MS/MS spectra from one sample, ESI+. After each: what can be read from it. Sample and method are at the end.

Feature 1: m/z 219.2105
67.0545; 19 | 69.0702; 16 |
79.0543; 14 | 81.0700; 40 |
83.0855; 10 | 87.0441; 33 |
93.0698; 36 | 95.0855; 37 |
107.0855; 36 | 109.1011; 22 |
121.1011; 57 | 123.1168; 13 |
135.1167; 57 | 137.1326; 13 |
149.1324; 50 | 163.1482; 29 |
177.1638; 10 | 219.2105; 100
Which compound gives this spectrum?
The ion is C16H27+. Observed at 256 s.
Assigned peaks: 67.0545 C5H7+; 69.0702 C5H9+; 79.0543 C6H7+; 81.0700 C6H9+; 83.0855 C6H11+; 93.0698 C7H9+; 95.0855 C7H11+; 107.0855 C8H11+; 109.1011 C8H13+; 121.1011 C9H13+ (loss of C7H14); 123.1168 C9H15+ (loss of C7H12); 135.1167 C10H15+ (loss of C6H12); 137.1326 C10H17+ (loss of C6H10); 149.1324 C11H17+ (loss of C5H10); 163.1482 C12H19+ (loss of C4H8); 177.1638 C13H21+ (loss of C3H6); 219.2105 C16H27+ precursor

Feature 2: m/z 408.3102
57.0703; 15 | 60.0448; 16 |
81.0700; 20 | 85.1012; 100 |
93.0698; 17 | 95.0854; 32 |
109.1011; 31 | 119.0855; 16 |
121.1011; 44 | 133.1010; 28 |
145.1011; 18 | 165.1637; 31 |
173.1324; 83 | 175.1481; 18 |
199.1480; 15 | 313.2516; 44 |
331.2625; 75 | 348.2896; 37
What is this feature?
The ion is C24H42NO4+. Observed at 256 s.
Assigned peaks: 57.0703 C4H9+; 60.0448 C2H6NO+; 81.0700 C6H9+; 85.1012 C6H13+; 93.0698 C7H9+; 95.0854 C7H11+; 109.1011 C8H13+; 119.0855 C9H11+; 121.1011 C9H13+; 133.1010 C10H13+; 145.1011 C11H13+; 165.1637 C12H21+; 173.1324 C13H17+; 175.1481 C13H19+; 199.1480 C15H19+; 313.2516 C22H33O+ (loss of C2H9NO3); 331.2625 C22H35O2+ (loss of C2H7NO2); 348.2896 C22H38NO2+ (loss of C2H4O2)

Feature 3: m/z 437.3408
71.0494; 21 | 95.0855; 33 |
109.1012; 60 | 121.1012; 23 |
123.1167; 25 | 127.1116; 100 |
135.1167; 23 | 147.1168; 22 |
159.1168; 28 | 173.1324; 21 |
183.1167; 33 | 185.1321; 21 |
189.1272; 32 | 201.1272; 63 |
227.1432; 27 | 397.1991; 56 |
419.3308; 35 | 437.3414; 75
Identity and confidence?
The ion is C30H45O2+. Observed at 260 s.
Assigned peaks: 71.0494 C4H7O+; 95.0855 C7H11+; 109.1012 C8H13+; 121.1012 C9H13+; 123.1167 C9H15+; 127.1116 C8H15O+; 135.1167 C10H15+; 147.1168 C11H15+; 159.1168 C12H15+; 173.1324 C13H17+; 183.1167 C14H15+; 185.1321 C14H17+; 189.1272 C13H17O+; 201.1272 C14H17O+; 227.1432 C16H19O+; 419.3308 C30H43O+ (loss of H2O); 437.3414 C30H45O2+ precursor

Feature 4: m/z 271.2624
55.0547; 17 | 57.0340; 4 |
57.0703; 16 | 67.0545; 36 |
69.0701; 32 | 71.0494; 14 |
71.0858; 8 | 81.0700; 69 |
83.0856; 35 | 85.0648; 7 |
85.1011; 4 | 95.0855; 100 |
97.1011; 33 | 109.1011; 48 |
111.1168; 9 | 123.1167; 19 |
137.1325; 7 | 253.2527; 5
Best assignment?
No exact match. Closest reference: FA 22:1 ([M+H]+ 339.3258), shifted by -68.0626 (-C5H8). So [M+H]+ of C17H34O2. The scaffold is a hypothesis. Observed at 263 s.
Assigned peaks: 55.0547 C4H7+; 57.0340 C3H5O+; 57.0703 C4H9+; 67.0545 C5H7+; 69.0701 C5H9+; 71.0494 C4H7O+; 71.0858 C5H11+; 81.0700 C6H9+; 83.0856 C6H11+; 85.0648 C5H9O+; 85.1011 C6H13+; 95.0855 C7H11+; 97.1011 C7H13+; 109.1011 C8H13+; 111.1168 C8H15+; 123.1167 C9H15+; 137.1325 C10H17+; 253.2527 C17H33O+ (loss of H2O)

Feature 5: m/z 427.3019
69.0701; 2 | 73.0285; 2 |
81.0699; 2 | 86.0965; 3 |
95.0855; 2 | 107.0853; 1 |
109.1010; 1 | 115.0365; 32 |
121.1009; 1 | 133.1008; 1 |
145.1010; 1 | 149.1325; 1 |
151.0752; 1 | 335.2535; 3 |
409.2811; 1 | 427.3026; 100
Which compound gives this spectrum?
Ion C22H44NaO6+, likely [M+Na]+ of C22H44O6; structure open. Observed at 263 s.
Assigned peaks: 69.0701 C5H9+; 73.0285 C3H5O2+; 81.0699 C6H9+; 95.0855 C7H11+; 107.0853 C8H11+; 115.0365 C3H8NaO3+; 335.2535 C19H36NaO3+ (loss of C3H8O3); 427.3026 C22H44NaO6+ precursor

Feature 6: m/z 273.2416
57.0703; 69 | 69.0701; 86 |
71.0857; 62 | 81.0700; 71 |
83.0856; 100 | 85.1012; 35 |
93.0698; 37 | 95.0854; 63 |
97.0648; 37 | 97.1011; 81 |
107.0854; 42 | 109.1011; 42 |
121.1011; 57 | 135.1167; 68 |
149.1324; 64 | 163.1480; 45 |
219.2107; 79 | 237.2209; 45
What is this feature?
Ion C16H33O3+, likely [M+H]+ of C16H32O3; structure open. Likely class: Fatty Acyls. Observed at 256 s.
Assigned peaks: 57.0703 C4H9+; 69.0701 C5H9+; 71.0857 C5H11+; 81.0700 C6H9+; 83.0856 C6H11+; 85.1012 C6H13+; 93.0698 C7H9+; 95.0854 C7H11+; 97.0648 C6H9O+; 97.1011 C7H13+; 107.0854 C8H11+; 109.1011 C8H13+; 121.1011 C9H13+; 135.1167 C10H15+; 149.1324 C11H17+; 219.2107 C16H27+ (loss of 3 H2O); 237.2209 C16H29O+ (loss of 2 H2O)

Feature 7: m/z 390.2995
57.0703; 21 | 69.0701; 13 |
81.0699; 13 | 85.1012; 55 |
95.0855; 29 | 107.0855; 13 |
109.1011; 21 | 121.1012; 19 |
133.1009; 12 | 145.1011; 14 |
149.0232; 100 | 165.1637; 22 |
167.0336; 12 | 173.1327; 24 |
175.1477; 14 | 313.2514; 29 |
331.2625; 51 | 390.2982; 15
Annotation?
The ion is C24H40NO3+. Observed at 258 s.
Assigned peaks: 57.0703 C4H9+; 69.0701 C5H9+; 81.0699 C6H9+; 85.1012 C6H13+; 95.0855 C7H11+; 107.0855 C8H11+; 109.1011 C8H13+; 121.1012 C9H13+; 133.1009 C10H13+; 145.1011 C11H13+; 149.0232 C8H5O3+; 165.1637 C12H21+; 173.1327 C13H17+; 175.1477 C13H19+; 313.2514 C22H33O+ (loss of C2H7NO2); 331.2625 C22H35O2+ (loss of C2H5NO); 390.2982 C24H40NO3+ precursor

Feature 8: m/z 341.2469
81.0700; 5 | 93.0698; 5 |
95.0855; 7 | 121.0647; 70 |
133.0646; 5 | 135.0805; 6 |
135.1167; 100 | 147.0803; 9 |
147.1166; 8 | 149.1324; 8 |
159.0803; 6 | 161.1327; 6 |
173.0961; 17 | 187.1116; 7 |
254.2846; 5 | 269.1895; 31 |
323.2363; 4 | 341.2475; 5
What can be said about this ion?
The ion is C23H33O2+. Observed at 257 s.
Assigned peaks: 81.0700 C6H9+; 93.0698 C7H9+; 95.0855 C7H11+; 121.0647 C8H9O+; 133.0646 C9H9O+; 135.0805 C9H11O+; 135.1167 C10H15+; 147.0803 C10H11O+; 147.1166 C11H15+; 149.1324 C11H17+; 159.0803 C11H11O+; 161.1327 C12H17+; 173.0961 C12H13O+; 187.1116 C13H15O+; 269.1895 C19H25O+ (loss of C4H8O); 323.2363 C23H31O+ (loss of H2O); 341.2475 C23H33O2+ precursor

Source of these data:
Source given for the study: environmental samples
Acquired on: Q Exactive
Preparation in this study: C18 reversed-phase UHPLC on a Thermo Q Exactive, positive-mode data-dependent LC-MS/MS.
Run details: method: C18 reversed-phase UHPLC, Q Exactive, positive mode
Study: EMP 500 Metabolomics
